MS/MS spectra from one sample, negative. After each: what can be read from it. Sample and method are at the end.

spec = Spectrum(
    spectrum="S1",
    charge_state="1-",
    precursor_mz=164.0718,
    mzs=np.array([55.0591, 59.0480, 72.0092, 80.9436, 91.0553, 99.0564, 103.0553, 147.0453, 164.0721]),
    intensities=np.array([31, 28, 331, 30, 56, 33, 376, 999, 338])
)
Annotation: Phenylalanine, NC(Cc1ccccc1)C(=O)O or a close isomer (C9H11NO2, [M-H]-). Class: Carboxylic acids and derivatives. Confidence 0.94. Elutes at 354 s. Collision energy 40.
Annotated peaks: 72.0092 C2H2NO2- | 91.0553 C7H7- | 103.0553 C8H7- | 147.0453 C9H7O2- | 164.0721 C9H10NO2- precursor
Chance of each structure for C9H11NO2 [M-H]-: Phenylalanine, NC(Cc1ccccc1)C(=O)O: 0.48 | not listed: 0.52

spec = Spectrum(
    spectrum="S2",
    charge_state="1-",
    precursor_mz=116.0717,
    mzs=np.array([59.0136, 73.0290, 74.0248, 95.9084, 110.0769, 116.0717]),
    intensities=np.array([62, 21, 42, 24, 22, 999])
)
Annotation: The ion is C5H10NO2-. Confidence 1.00. Elutes at 364 s. Collision energy 40.
Annotated peaks: 59.0136 C2H3O2- | 73.0290 C3H5O2- | 74.0248 C2H4NO2- | 116.0717 C5H10NO2- precursor

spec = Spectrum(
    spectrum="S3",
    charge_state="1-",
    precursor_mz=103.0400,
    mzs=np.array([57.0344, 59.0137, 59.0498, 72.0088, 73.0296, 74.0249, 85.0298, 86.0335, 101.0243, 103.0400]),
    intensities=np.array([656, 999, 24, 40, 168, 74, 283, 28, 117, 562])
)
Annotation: The ion is C4H7O3-. Confidence 1.00. Elutes at 383 s. Collision energy 40.
Annotated peaks: 57.0344 C3H5O- | 59.0137 C2H3O2- | 73.0296 C3H5O2- | 85.0298 C4H5O2- | 103.0400 C4H7O3- precursor

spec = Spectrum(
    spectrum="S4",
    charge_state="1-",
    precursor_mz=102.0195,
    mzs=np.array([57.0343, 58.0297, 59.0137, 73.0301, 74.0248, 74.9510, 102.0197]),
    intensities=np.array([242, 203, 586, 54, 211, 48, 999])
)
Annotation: Ion C3H4NO3-, likely [M-H]- of C3H5NO3; structure open. Confidence 0.98. Elutes at 374 s. Collision energy 40.
Annotated peaks: 58.0297 C2H4NO- | 59.0137 C2H3O2- | 74.0248 C2H4NO2- | 102.0197 C3H4NO3- precursor
Chance of each structure for C3H5NO3 [M-H]-: N-formyl-N-hydroxyacetamide, CC(=O)N(O)C=O: 0.15 | N-formylglycine, O=CNCC(=O)O: 0.09 | 3-hydroxy-2-oxopropanamide, NC(=O)C(=O)CO (in silico): 0.03 | not listed: 0.73

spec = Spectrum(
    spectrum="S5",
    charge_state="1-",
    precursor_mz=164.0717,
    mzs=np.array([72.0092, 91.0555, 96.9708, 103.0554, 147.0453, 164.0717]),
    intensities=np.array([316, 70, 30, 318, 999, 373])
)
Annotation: Phenylalanine, NC(Cc1ccccc1)C(=O)O or a close isomer (C9H11NO2, [M-H]-). Class: Carboxylic acids and derivatives. Confidence 0.95. Elutes at 366 s. Collision energy 40.
Annotated peaks: 72.0092 C2H2NO2- | 91.0555 C7H7- | 103.0554 C8H7- | 147.0453 C9H7O2- | 164.0717 C9H10NO2- precursor
Chance of each structure for C9H11NO2 [M-H]-: Phenylalanine, NC(Cc1ccccc1)C(=O)O: 0.48 | not listed: 0.52

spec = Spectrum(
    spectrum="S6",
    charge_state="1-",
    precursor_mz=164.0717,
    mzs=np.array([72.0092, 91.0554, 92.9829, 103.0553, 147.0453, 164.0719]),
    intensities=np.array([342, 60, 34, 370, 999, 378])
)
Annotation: Phenylalanine, NC(Cc1ccccc1)C(=O)O or a close isomer (C9H11NO2, [M-H]-). Confidence 0.95. Elutes at 377 s. Collision energy 40.
Annotated peaks: 72.0092 C2H2NO2- | 91.0554 C7H7- | 103.0553 C8H7- | 147.0453 C9H7O2- | 164.0719 C9H10NO2- precursor
Chance of each structure for C9H11NO2 [M-H]-: Phenylalanine, NC(Cc1ccccc1)C(=O)O: 0.48 | not listed: 0.52

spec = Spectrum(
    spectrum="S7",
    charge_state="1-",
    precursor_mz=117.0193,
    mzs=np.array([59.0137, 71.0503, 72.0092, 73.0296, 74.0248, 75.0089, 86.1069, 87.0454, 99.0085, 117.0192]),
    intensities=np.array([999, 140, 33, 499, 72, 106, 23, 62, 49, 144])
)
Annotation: The ion is C4H5O4-. Confidence 1.00. Elutes at 367 s. Collision energy 40.
Annotated peaks: 59.0137 C2H3O2- | 73.0296 C3H5O2- | 75.0089 C2H3O3- | 99.0085 C4H3O3- | 117.0192 C4H5O4- precursor

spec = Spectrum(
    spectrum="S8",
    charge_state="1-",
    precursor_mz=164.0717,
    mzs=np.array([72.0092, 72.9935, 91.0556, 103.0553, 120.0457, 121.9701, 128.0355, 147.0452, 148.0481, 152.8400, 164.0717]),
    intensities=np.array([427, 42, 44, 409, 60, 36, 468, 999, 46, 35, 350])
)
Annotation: C9H11NO2, seen as [M-H]-; assigned to Phenylalanine, NC(Cc1ccccc1)C(=O)O. Confidence 0.95. Elutes at 389 s. Collision energy 40.
Annotated peaks: 72.0092 C2H2NO2- | 91.0556 C7H7- | 103.0553 C8H7- | 120.0457 C7H6NO- | 147.0452 C9H7O2- | 164.0717 C9H10NO2- precursor
Chance of each structure for C9H11NO2 [M-H]-: Phenylalanine, NC(Cc1ccccc1)C(=O)O: 0.95 | not listed: 0.05

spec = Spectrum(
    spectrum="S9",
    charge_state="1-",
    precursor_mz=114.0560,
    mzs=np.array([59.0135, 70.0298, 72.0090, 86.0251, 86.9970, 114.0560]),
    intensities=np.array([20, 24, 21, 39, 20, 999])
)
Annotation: Ion C5H8NO2-, likely [M-H]- of C5H9NO2; structure open. Confidence 0.86. Elutes at 357 s. Collision energy 40.
Annotated peaks: 59.0135 C2H3O2- | 70.0298 C3H4NO- | 72.0090 C2H2NO2- | 86.0251 C3H4NO2- | 114.0560 C5H8NO2- precursor

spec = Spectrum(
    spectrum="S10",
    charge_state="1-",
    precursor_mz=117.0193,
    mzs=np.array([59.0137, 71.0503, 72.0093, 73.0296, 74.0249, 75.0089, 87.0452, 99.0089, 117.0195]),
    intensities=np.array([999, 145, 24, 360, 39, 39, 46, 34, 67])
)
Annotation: The ion is C4H5O4-. Confidence 1.00. Elutes at 356 s. Collision energy 40.
Annotated peaks: 59.0137 C2H3O2- | 73.0296 C3H5O2- | 117.0195 C4H5O4- precursor

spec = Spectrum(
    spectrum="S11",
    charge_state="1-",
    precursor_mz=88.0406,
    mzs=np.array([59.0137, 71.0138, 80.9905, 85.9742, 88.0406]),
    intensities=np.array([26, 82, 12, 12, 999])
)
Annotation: Ion C3H6NO2-, likely [M-H]- of C3H7NO2; structure open. Confidence 0.94. Elutes at 369 s. Collision energy 40.
Annotated peaks: 59.0137 C2H3O2- | 71.0138 C3H3O2- | 88.0406 C3H6NO2- precursor
Chance of each structure for C3H7NO2 [M-H]-: Alanine, CC(N)C(=O)O: 0.30 | beta-Alanine, NCCC(=O)O: 0.21 | Lactamide, CC(O)C(N)=O: 0.04 | not listed: 0.45

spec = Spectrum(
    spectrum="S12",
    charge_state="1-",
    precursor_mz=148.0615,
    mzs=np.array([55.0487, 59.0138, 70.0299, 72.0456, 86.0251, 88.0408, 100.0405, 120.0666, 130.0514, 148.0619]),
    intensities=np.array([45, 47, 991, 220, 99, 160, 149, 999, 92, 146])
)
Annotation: The ion is C5H10NO4-. Confidence 1.00. Elutes at 360 s. Collision energy 40.
Annotated peaks: 59.0138 C2H3O2- | 70.0299 C3H4NO- | 72.0456 C3H6NO- | 86.0251 C3H4NO2- | 88.0408 C3H6NO2- | 100.0405 C4H6NO2- | 120.0666 C4H10NO3- | 130.0514 C5H8NO3- | 148.0619 C5H10NO4- precursor

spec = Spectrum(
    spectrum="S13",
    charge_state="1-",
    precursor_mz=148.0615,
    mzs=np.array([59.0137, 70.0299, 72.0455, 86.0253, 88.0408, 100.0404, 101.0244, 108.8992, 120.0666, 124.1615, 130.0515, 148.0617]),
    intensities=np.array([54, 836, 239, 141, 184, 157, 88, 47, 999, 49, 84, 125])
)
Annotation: The ion is C5H10NO4-. Confidence 1.00. Elutes at 384 s. Collision energy 40.
Annotated peaks: 59.0137 C2H3O2- | 70.0299 C3H4NO- | 72.0455 C3H6NO- | 86.0253 C3H4NO2- | 88.0408 C3H6NO2- | 100.0404 C4H6NO2- | 101.0244 C4H5O3- | 120.0666 C4H10NO3- | 130.0515 C5H8NO3- | 148.0617 C5H10NO4- precursor

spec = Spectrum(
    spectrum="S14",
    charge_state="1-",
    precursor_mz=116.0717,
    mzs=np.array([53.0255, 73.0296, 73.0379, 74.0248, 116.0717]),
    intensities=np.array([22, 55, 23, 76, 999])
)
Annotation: The ion is C5H10NO2-. Confidence 1.00. Elutes at 388 s. Collision energy 40.
Annotated peaks: 73.0296 C3H5O2- | 74.0248 C2H4NO2- | 116.0717 C5H10NO2- precursor

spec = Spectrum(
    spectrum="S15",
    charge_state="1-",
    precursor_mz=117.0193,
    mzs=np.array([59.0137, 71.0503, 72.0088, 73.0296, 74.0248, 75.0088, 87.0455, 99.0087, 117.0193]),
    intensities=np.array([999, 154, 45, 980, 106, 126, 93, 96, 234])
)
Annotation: Ion C4H5O4-, likely [M-H]- of C4H6O4; structure open. Confidence 0.99. Elutes at 379 s. Collision energy 40.
Annotated peaks: 59.0137 C2H3O2- | 73.0296 C3H5O2- | 75.0088 C2H3O3- | 99.0087 C4H3O3- | 117.0193 C4H5O4- precursor
Chance of each structure for C4H6O4 [M-H]-: Succinic acid, O=C(O)CCC(=O)O: 0.36 | not listed: 0.64

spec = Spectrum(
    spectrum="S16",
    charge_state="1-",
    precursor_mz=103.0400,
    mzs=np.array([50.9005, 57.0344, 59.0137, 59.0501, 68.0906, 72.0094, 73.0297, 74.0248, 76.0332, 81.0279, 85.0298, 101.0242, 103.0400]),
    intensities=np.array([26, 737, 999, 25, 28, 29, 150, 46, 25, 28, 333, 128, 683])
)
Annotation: The ion is C4H7O3-. Confidence 1.00. Elutes at 371 s. Collision energy 40.
Annotated peaks: 57.0344 C3H5O- | 59.0137 C2H3O2- | 73.0297 C3H5O2- | 85.0298 C4H5O2- | 103.0400 C4H7O3- precursor

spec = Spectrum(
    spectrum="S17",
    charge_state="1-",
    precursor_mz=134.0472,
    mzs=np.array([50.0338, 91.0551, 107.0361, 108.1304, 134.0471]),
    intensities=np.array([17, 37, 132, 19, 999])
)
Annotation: The ion is C5H4N5-. Confidence 0.93. Elutes at 374 s. Collision energy 40.
Annotated peaks: 107.0361 C4H3N4- | 134.0471 C5H4N5- precursor

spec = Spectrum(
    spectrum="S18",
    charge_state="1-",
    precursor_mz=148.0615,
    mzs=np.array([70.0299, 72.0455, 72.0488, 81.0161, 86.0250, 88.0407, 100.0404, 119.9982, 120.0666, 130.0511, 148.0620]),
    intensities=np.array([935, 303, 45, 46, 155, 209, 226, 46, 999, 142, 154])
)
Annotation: The ion is C5H10NO4-. Confidence 1.00. Elutes at 372 s. Collision energy 40.
Annotated peaks: 70.0299 C3H4NO- | 72.0455 C3H6NO- | 86.0250 C3H4NO2- | 88.0407 C3H6NO2- | 100.0404 C4H6NO2- | 120.0666 C4H10NO3- | 130.0511 C5H8NO3- | 148.0620 C5H10NO4- precursor

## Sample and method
Organism or sample type: Mus musculus
Instrument: Thermo Q Exactive Orbitrap
Preparation in this study: T cells washed with saline, extracted in 80% methanol with three freeze-thaw cycles, overnight at -20 C; supernatant analysed by HILIC (XBridge Amide) LC-MS/MS on Q Exactive Orbitrap, polarity switching.
Extract: 80% methanol
Material: T cells
Run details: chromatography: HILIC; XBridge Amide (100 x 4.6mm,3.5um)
